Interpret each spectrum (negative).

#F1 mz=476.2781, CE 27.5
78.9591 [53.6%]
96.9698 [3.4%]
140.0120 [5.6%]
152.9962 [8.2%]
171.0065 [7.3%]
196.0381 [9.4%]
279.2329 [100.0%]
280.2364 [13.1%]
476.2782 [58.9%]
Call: Lipid: LPE 18:2 (C23H44NO7P, [M-H]-). The chain is known only by its carbons and double bonds.
Assigned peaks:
  78.9591 O3P-
  140.0120 C2H7NO4P-
  152.9962 C3H6O5P-
  171.0065 C3H8O6P-
  196.0381 C5H11NO5P-
  279.2329 C18H31O2- (loss of C5H12NO5P)
  476.2782 C23H43NO7P- precursor

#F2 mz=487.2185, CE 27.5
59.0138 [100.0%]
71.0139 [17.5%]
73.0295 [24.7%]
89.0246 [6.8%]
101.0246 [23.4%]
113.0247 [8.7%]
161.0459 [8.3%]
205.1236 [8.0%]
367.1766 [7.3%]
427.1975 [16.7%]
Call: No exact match. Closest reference: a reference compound, CC(C=CC1(O)C2(C)COC1(C)CC(OC1OC(CO)C(O)C(O)C1O)C2)=CC(=O)O ([M-H]- 443.1923), shifted by +44.0262 (+C2H4O). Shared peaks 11, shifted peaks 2. Formula C23H36O11, [M-H]-. The scaffold is a hypothesis.
Assigned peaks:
  59.0138 C2H3O2-
  71.0139 C3H3O2-
  73.0295 C3H5O2-
  89.0246 C3H5O3-
  101.0246 C4H5O3-
  113.0247 C5H5O3-
  161.0459 C6H9O5-

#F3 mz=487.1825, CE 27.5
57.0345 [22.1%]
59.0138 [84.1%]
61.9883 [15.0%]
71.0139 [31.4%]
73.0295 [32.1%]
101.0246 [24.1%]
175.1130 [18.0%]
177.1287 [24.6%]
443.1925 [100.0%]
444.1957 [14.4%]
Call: The ion is C22H31O12-.
Assigned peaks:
  57.0345 C3H5O-
  59.0138 C2H3O2-
  71.0139 C3H3O2-
  73.0295 C3H5O2-
  101.0246 C4H5O3-
  175.1130 C12H15O-
  177.1287 C12H17O-
  443.1925 C21H31O10- (loss of CO2)

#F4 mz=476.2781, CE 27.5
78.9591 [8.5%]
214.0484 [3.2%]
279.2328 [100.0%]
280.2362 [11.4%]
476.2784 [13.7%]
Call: Lipid: LPE 18:2 (C23H44NO7P, [M-H]-).
Assigned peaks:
  78.9591 O3P-
  279.2328 C18H31O2- (loss of C5H12NO5P)
  476.2784 C23H43NO7P- precursor

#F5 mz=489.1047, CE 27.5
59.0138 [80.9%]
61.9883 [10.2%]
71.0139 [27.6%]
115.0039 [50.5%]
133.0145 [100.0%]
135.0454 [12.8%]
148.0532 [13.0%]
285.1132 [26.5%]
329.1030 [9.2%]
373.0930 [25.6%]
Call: The ion is C23H21O12-.
Assigned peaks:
  59.0138 C2H3O2-
  71.0139 C3H3O2-
  115.0039 C4H3O4-
  133.0145 C4H5O5-
  135.0454 C8H7O2-
  148.0532 C9H8O2-•
  285.1132 C17H17O4-
  329.1030 C18H17O6- (loss of C5H4O6)
  373.0930 C19H17O8- (loss of C4H4O4)

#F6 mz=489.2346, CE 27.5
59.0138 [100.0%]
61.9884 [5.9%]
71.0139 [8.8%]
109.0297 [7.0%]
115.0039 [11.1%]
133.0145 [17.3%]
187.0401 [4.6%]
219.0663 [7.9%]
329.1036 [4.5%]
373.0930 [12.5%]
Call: The ion is C23H37O11-.
Assigned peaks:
  59.0138 C2H3O2-
  71.0139 C3H3O2-
  109.0297 C6H5O2-
  115.0039 C4H3O4-
  133.0145 C4H5O5-
  187.0401 C11H7O3-
  219.0663 C12H11O4-

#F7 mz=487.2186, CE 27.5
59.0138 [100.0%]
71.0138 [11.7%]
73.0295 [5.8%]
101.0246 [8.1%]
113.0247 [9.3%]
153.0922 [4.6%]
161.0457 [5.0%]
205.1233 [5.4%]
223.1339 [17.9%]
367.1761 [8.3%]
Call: The ion is C23H35O11-.
Assigned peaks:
  59.0138 C2H3O2-
  71.0138 C3H3O2-
  73.0295 C3H5O2-
  101.0246 C4H5O3-
  113.0247 C5H5O3-
  153.0922 C9H13O2-
  161.0457 C6H9O5-
  205.1233 C13H17O2-
  223.1339 C13H19O3-
  367.1761 C19H27O7- (loss of C4H8O4)

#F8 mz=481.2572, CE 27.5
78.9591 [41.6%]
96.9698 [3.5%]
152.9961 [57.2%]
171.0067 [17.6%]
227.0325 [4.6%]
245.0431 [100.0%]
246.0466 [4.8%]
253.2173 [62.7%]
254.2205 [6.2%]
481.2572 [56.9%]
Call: lysophosphatidylglycerol; LPG 16:1; C22H43O9P; [M-H]-. The chain is known only by its carbons and double bonds.
Assigned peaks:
  78.9591 O3P-
  152.9961 C3H6O5P-
  171.0067 C3H8O6P-
  227.0325 C6H12O7P-
  245.0431 C6H14O8P-
  253.2173 C16H29O2-
  481.2572 C22H42O9P- precursor

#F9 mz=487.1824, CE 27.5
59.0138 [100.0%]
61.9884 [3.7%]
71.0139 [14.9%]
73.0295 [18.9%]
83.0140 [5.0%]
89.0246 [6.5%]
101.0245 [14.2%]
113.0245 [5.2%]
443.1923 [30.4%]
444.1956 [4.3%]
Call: The ion is C22H31O12-.
Assigned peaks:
  59.0138 C2H3O2-
  71.0139 C3H3O2-
  73.0295 C3H5O2-
  83.0140 C4H3O2-
  89.0246 C3H5O3-
  101.0245 C4H5O3-
  113.0245 C5H5O3-
  443.1923 C21H31O10- (loss of CO2)

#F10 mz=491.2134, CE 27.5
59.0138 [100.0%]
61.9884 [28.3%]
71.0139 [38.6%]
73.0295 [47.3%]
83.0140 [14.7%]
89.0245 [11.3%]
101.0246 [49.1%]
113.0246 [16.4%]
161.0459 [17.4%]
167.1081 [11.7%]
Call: The ion is C22H35O12-.
Assigned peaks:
  59.0138 C2H3O2-
  71.0139 C3H3O2-
  73.0295 C3H5O2-
  83.0140 C4H3O2-
  89.0245 C3H5O3-
  101.0246 C4H5O3-
  113.0246 C5H5O3-
  161.0459 C6H9O5-
  167.1081 C10H15O2-

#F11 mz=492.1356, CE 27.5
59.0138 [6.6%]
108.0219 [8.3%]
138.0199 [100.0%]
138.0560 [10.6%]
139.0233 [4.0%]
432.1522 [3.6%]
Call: Tentative composition C19H26NO14-.
Assigned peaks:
  59.0138 C2H3O2-
  138.0199 C6H4NO3-
  138.0560 C7H8NO2-

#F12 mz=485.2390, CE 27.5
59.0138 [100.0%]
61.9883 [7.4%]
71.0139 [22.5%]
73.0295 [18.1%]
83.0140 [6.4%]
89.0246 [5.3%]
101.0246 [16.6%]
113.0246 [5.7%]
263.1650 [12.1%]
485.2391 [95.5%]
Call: Tentative composition C24H37O10-.
Assigned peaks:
  59.0138 C2H3O2-
  71.0139 C3H3O2-
  73.0295 C3H5O2-
  83.0140 C4H3O2-
  89.0246 C3H5O3-
  101.0246 C4H5O3-
  113.0246 C5H5O3-
  263.1650 C16H23O3-
  485.2391 C24H37O10- precursor

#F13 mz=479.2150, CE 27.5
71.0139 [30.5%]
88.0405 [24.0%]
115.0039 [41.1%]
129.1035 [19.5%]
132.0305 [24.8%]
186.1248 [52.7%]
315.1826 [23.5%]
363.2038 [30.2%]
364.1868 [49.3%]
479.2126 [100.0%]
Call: The ion is C22H31N4O8-.
Assigned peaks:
  71.0139 C3H3O2-
  88.0405 C3H6NO2-
  115.0039 C4H3O4-
  129.1035 C6H13N2O-
  132.0305 C4H6NO4-
  186.1248 C8H16N3O2-
  364.1868 C18H26N3O5- (loss of C4H5NO3)
  479.2126 C22H31N4O8- precursor

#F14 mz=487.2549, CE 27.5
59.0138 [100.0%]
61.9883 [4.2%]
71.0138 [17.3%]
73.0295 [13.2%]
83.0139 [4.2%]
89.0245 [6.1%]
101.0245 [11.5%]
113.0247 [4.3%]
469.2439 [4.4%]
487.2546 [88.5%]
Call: Tentative composition C24H39O10-.
Assigned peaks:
  59.0138 C2H3O2-
  71.0138 C3H3O2-
  73.0295 C3H5O2-
  83.0139 C4H3O2-
  89.0245 C3H5O3-
  101.0245 C4H5O3-
  113.0247 C5H5O3-
  469.2439 C24H37O9- (loss of H2O)
  487.2546 C24H39O10- precursor

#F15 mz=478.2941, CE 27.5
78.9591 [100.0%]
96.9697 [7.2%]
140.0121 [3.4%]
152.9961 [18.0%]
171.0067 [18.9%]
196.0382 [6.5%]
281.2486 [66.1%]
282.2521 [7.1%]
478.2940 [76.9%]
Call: Lipid: LPE 18:1 (C23H46NO7P, [M-H]-). Double-bond position and branching are not determined.
Assigned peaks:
  78.9591 O3P-
  96.9697 H2O4P-
  152.9961 C3H6O5P-
  171.0067 C3H8O6P-
  196.0382 C5H11NO5P-
  281.2486 C18H33O2- (loss of C5H12NO5P)
  478.2940 C23H45NO7P- precursor

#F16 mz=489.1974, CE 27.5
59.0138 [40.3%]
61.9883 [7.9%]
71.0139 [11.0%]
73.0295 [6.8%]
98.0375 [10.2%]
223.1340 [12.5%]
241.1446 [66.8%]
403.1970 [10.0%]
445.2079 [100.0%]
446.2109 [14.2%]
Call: The ion is C22H33O12-.
Assigned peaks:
  59.0138 C2H3O2-
  71.0139 C3H3O2-
  73.0295 C3H5O2-
  223.1340 C13H19O3-
  241.1446 C13H21O4-
  403.1970 C19H31O9- (loss of C3H2O3)
  445.2079 C21H33O10- (loss of CO2)

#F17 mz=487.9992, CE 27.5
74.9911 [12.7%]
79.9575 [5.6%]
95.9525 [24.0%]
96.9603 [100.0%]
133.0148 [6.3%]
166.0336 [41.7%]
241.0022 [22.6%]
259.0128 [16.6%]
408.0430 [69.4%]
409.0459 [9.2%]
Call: Level 3: related to the [M-H]- ion of Benzyl glucosinolate, O=S(=O)(O)ON=C(Cc1ccccc1)SC1OC(CO)C(O)C(O)C1O, with +O3S (+79.9568 Da). (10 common, 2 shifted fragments) That gives C14H19NO12S3 ([M-H]-). Treat the relationship as a lead only.
Assigned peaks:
  74.9911 C2H3OS-
  96.9603 HO4S-
  166.0336 C8H8NOS-
  241.0022 C6H9O8S-
  259.0128 C6H11O9S-
  408.0430 C14H18NO9S2- (loss of SO3)

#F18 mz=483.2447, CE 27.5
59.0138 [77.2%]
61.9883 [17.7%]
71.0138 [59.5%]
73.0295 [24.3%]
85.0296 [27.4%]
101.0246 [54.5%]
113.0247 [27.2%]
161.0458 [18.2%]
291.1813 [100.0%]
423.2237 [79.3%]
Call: The ion is C21H39O12-. Class: Fatty Acyls.
Assigned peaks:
  59.0138 C2H3O2-
  71.0138 C3H3O2-
  73.0295 C3H5O2-
  85.0296 C4H5O2-
  101.0246 C4H5O3-
  113.0247 C5H5O3-
  161.0458 C6H9O5-
  291.1813 C14H27O6- (loss of C7H12O6)
  423.2237 C19H35O10- (loss of C2H4O2)

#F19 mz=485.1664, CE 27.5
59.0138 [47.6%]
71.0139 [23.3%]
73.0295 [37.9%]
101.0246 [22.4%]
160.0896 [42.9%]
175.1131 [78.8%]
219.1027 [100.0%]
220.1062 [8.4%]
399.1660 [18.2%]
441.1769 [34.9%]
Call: The ion is C22H29O12-.
Assigned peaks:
  59.0138 C2H3O2-
  71.0139 C3H3O2-
  73.0295 C3H5O2-
  101.0246 C4H5O3-
  160.0896 C11H12O-•
  175.1131 C12H15O-
  219.1027 C13H15O3-
  399.1660 C19H27O9- (loss of C3H2O3)
  441.1769 C21H29O10- (loss of CO2)

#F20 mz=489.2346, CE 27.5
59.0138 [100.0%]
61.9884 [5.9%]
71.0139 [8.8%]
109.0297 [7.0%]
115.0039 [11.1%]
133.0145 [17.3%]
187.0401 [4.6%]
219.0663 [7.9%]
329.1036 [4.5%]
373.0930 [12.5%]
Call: The ion is C23H37O11-.
Assigned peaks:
  59.0138 C2H3O2-
  71.0139 C3H3O2-
  109.0297 C6H5O2-
  115.0039 C4H3O4-
  133.0145 C4H5O5-
  187.0401 C11H7O3-
  219.0663 C12H11O4-

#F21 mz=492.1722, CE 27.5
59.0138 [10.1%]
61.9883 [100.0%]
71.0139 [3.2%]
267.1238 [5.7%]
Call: Level 4: C20H30NO13-.
Assigned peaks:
  59.0138 C2H3O2-
  267.1238 C14H19O5-

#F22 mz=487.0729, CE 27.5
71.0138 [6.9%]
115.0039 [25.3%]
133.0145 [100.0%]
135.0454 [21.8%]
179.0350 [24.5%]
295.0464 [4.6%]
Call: Ion C19H19O15-; neutral C19H20O15, RDBE 10; structure open.
Assigned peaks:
  71.0138 C3H3O2-
  115.0039 C4H3O4-
  133.0145 C4H5O5-
  135.0454 C8H7O2-
  179.0350 C9H7O4-
  295.0464 C13H11O8- (loss of C6H8O7)

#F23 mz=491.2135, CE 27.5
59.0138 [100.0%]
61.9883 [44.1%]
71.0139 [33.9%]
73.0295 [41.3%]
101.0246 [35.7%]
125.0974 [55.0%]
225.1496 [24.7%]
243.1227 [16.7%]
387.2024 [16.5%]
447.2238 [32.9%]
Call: The ion is C22H35O12-.
Assigned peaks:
  59.0138 C2H3O2-
  71.0139 C3H3O2-
  73.0295 C3H5O2-
  101.0246 C4H5O3-
  125.0974 C8H13O-
  225.1496 C13H21O3-
  387.2024 C19H31O8- (loss of C3H4O4)
  447.2238 C21H35O10- (loss of CO2)

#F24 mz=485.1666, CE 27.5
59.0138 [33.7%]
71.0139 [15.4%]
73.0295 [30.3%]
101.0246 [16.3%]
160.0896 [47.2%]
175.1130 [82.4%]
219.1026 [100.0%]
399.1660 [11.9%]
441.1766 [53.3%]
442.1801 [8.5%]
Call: The ion is C22H29O12-.
Assigned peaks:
  59.0138 C2H3O2-
  71.0139 C3H3O2-
  73.0295 C3H5O2-
  101.0246 C4H5O3-
  160.0896 C11H12O-•
  175.1130 C12H15O-
  219.1026 C13H15O3-
  399.1660 C19H27O9- (loss of C3H2O3)
  441.1766 C21H29O10- (loss of CO2)

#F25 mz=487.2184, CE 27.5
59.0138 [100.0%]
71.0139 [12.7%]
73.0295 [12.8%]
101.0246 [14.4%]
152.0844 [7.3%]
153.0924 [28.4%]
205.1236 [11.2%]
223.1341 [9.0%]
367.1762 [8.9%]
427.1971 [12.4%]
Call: Tentative composition C23H35O11-.
Assigned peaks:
  59.0138 C2H3O2-
  71.0139 C3H3O2-
  73.0295 C3H5O2-
  101.0246 C4H5O3-
  153.0924 C9H13O2-
  205.1236 C13H17O2-
  223.1341 C13H19O3-
  367.1762 C19H27O7- (loss of C4H8O4)
  427.1971 C21H31O9- (loss of C2H4O2)

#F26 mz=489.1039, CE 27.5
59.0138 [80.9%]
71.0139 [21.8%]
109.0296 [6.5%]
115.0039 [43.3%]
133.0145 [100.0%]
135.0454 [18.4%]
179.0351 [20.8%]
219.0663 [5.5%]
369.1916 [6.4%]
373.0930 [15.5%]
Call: C23H21O12-; most likely C23H22O12 as [M-H]-. No structure assigned.
Assigned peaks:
  59.0138 C2H3O2-
  71.0139 C3H3O2-
  109.0296 C6H5O2-
  115.0039 C4H3O4-
  133.0145 C4H5O5-
  135.0454 C8H7O2-
  179.0351 C9H7O4-
  219.0663 C12H11O4-
  373.0930 C19H17O8- (loss of C4H4O4)

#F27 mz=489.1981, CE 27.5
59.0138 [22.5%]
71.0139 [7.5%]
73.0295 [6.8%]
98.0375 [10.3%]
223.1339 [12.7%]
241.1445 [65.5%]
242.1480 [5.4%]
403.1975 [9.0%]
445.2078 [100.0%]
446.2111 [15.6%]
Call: C22H33O12-; most likely C22H34O12 as [M-H]-. No structure assigned.
Assigned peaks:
  59.0138 C2H3O2-
  71.0139 C3H3O2-
  73.0295 C3H5O2-
  223.1339 C13H19O3-
  241.1445 C13H21O4-
  403.1975 C19H31O9- (loss of C3H2O3)
  445.2078 C21H33O10- (loss of CO2)

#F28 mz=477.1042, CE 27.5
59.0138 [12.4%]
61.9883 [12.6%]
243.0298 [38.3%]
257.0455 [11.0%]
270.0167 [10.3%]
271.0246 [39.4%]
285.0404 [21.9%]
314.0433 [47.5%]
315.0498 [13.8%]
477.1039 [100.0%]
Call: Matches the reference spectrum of Isorhamnetin-3-O-glucoside. Formula C22H22O12, ion [M-H]-, structure COc1cc(-c2oc3cc(O)cc(O)c3c(=O)c2OC2OC(CO)C(O)C(O)C2O)ccc1O. A positional isomer or stereoisomer could give the same spectrum.
Assigned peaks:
  243.0298 C13H7O5-
  257.0455 C14H9O5-
  285.0404 C15H9O6- (loss of C7H12O6)
  314.0433 C16H10O7-•
  477.1039 C22H21O12- precursor

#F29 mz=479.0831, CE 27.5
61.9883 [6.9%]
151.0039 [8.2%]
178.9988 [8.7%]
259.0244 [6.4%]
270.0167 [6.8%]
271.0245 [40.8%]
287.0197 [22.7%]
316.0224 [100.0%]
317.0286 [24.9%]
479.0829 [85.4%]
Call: [M-H]- of Myricetin-3-O-galactoside (C21H20O13); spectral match. O=c1c(OC2OC(CO)C(O)C(O)C2O)c(-c2cc(O)c(O)c(O)c2)oc2cc(O)cc(O)c12 A positional isomer or stereoisomer could give the same spectrum.
Assigned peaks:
  259.0244 C13H7O6-
  316.0224 C15H8O8-•
  479.0829 C21H19O13- precursor

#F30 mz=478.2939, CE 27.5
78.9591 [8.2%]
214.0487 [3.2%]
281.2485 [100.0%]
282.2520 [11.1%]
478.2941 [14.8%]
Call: Lipid: LPE 18:1 (C23H46NO7P, [M-H]-). The chain is known only by its carbons and double bonds.
Assigned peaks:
  78.9591 O3P-
  281.2485 C18H33O2- (loss of C5H12NO5P)
  478.2941 C23H45NO7P- precursor

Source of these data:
Organism listed for the study: Carica papaya
MS platform: Q Exactive
Project: Reference metabolome of Carica papaya, several tissues, redundant spectra removed
